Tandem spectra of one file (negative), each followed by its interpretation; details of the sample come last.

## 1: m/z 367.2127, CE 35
Abundant, above 50% of base peak: [275.1652 [C17H23O3- (loss of C3H8O3)]]
Less abundant, 15-50%: [83.0136 [C4H3O2-] / 175.1125 [C12H15O- (loss of C8H16O5)] / 177.1282 [C12H17O- (loss of C8H14O5)] / 231.1753 [C16H23O- (loss of C4H8O5)]]
Low abundance, below 15%: [59.0136 [C2H3O2-] / 89.0241 / 91.0398 [C3H7O3-] / 136.0891 / 149.0969 / 174.1048 [C12H14O-•] / 190.1001 / 193.1596 [C13H21O- (loss of C7H10O5)] / 218.0946 [C13H14O3-•] / 247.1704 / 249.1863 / 367.2119 [C20H31O6- (precursor)]]
Result: Ion C20H31O6-, likely [M-H]- of C20H32O6; structure open. Class: Prenol lipids. (p = 0.99). Retention time: 9.5 min.

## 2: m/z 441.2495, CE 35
Abundant, above 50% of base peak: [59.0136 [C2H3O2-] / 395.2437 [C22H35O6- (loss of CH2O2)]]
Less abundant, 15-50%: [277.1808 [C17H25O3- (loss of C6H12O5)]]
Low abundance, below 15%: [87.0449 / 135.0659 [C5H11O4-] / 147.0660 / 177.0765 [C7H13O5-] / 205.1594]
Result: The ion is C23H37O8-. (p = 1.00). Retention time: 9.7 min.

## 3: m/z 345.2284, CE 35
Abundant, above 50% of base peak: [345.2280 [C18H33O6- (precursor)]]
Less abundant, 15-50%: [227.1651 [C13H23O3- (loss of C5H10O3)]]
Low abundance, below 15%: [55.0186 [C3H3O-] / 66.0004 / 69.0343 [C4H5O-] / 87.0448 [C4H7O2-] / 182.0768 / 244.0355 / 246.7444 / 267.7054 / 297.2073 [C17H29O4- (loss of CH4O2)]]
Result: Ion C18H33O6-, likely [M-H]- of C18H34O6; structure open. (p = 0.99). Retention time: 9.7 min.
Ranked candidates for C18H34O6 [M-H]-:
  OCC1COC(CCCCCCCCC2OCC(CO)CO2)OC1 15%
  other 85%

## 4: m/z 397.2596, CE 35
Abundant, above 50% of base peak: [197.1180 [C11H17O3-]]
Less abundant, 15-50%: [61.9881 / 96.9598 / 102.9333 / 223.1338 [C13H19O3- (loss of C9H18O3)] / 397.2594 [C22H37O6- (precursor)]]
Low abundance, below 15%: [63.9008 / 76.1101 / 82.0773 / 100.9334 / 125.0968 [C8H13O-] / 142.1882 / 146.9232 / 173.1900 [C11H25O-] / 192.9288 / 195.1026 / 197.0719 / 258.2934]
Result: The ion is C22H37O6-. Class: Fatty Acyls. (p = 0.93). Retention time: 9.6 min.

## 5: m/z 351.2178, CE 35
Abundant, above 50% of base peak: [59.0136 [C2H3O2-]]
Less abundant, 15-50%: [277.1808 [C17H25O3- (loss of C3H6O2)] / 351.2176 [C20H31O5- (precursor)]]
Result: The ion is C20H31O5-. (p = 1.00). Retention time: 9.8 min.

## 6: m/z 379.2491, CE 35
Abundant, above 50% of base peak: [343.2277 [C22H31O3- (loss of 2 H2O)]]
Less abundant, 15-50%: [261.1495 [C16H21O3- (loss of C6H14O2)] / 299.2379 [C21H31O- (loss of CH4O4)] / 311.1685]
Low abundance, below 15%: [59.0136 [C2H3O2-] / 65.0393 / 83.0499 [C5H7O-] / 95.0500 [C6H7O-] / 109.0656 [C7H9O-] / 113.0969 [C7H13O-] / 123.0813 [C8H11O-] / 146.9608 / 149.0968 [C10H13O-] / 163.1127 [C11H15O-] / 174.9557 / 183.0119 / 188.1204 / 191.1440 [C13H19O- (loss of C9H16O4)] / 203.1440 [C14H19O- (loss of C8H16O4)] / 217.1595 [C15H21O- (loss of C7H14O4)] / 223.1342 / 235.1334 [C14H19O3- (loss of C8H16O2)] / 245.1911 [C17H25O- (loss of C5H10O4)] / 247.1338 [C15H19O3- (loss of C7H16O2)] / 259.1344 / 263.1649 [C16H23O3- (loss of C6H12O2)] / 325.2171 [C22H29O2- (loss of 3 H2O)] / 333.2068 / 361.2383 [C22H33O4- (loss of H2O)] / 379.2483 [C22H35O5- (precursor)]]
Result: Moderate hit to 1a,1b-dihomo-PGE2 (LMFA03010155), CCCCCC(O)C=CC1C(O)CC(=O)C1CC=CCCCCCC(=O)O; C22H36O5 as [M-H]-. The formula is firmer than the structure. Compound class: Lipids and lipid-like molecules / Fatty Acyls. Retention time: 9.7 min.

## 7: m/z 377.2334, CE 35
Abundant, above 50% of base peak: [297.2220 [C21H29O- (loss of CH4O4)] / 309.1720 / 331.1523 / 341.2127 / 377.2322 [C22H33O5- (precursor)]]
Less abundant, 15-50%: [57.0344 [C3H5O-] / 59.0137 [C2H3O2-] / 77.0298 / 78.9588 / 83.0499 [C5H7O-] / 85.0292 [C4H5O2-] / 96.9599 / 97.0658 [C6H9O-] / 99.0085 [C4H3O3-] / 101.9055 / 109.0656 [C7H9O-] / 113.0967 [C7H13O-] / 147.1176 [C11H15-] / 152.0837 [C9H12O2-•] / 166.9049 / 189.1280 [C13H17O- (loss of C9H16O4)] / 193.1233 [C12H17O2- (loss of C10H16O3)] / 201.1644 [C15H21- (loss of C7H12O5)] / 203.1449 / 209.1546 [C13H21O2- (loss of C9H12O3)] / 215.1443 [C15H19O- (loss of C7H14O4)] / 235.1339 [C14H19O3- (loss of C8H14O2)] / 241.9880 / 257.7402 / 313.0638 / 359.2227 [C22H31O4- (loss of H2O)]]
Result: Ion C22H33O5-, likely [M-H]- of C22H34O5; structure open. Class: Fatty Acyls. (p = 0.98). Retention time: 9.7 min.
Ranked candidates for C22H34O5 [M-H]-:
  C=CC(O)(CC=CC1C(O)CC(=O)C1CC=CCCCC(=O)O)CCCC 4%
  8-iso-16-cyclohexyl-tetranor Prostaglandin E2, O=C(O)CCCC=CCC1C(=O)CC(O)C1C=CC(O)CC1CCCCC1 3%
  CCCCCC(O)C=CC1C2CC3OCC(=CCCCCC(=O)O)C1C3O2 3%
  CCCCCC(O)C=CC12CC3OC(CC3O1)C2CC=CCCCC(=O)O 3%
  other 87%

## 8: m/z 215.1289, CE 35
Abundant, above 50% of base peak: [101.0605 [C5H9O2- (loss of C6H10O2)]]
Low abundance, below 15%: [116.1483 / 120.0448 / 140.9306]
Result: The ion is C11H19O4-. (p = 0.98). Retention time: 9.7 min.

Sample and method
Organism: Homo sapiens
Acquired on: Thermo Fusion Tribrid Orbitrap
Clinical group: ulcerative colitis
Treatment: before FMT-AID
Material: colon biopsy
Sample: sample source: Biopsy; chromatography: Reversed phase; ACQUITY UPLC CSH C18 (100 x 1 mm, 1.7 um); factor: Pre-FMT
Study: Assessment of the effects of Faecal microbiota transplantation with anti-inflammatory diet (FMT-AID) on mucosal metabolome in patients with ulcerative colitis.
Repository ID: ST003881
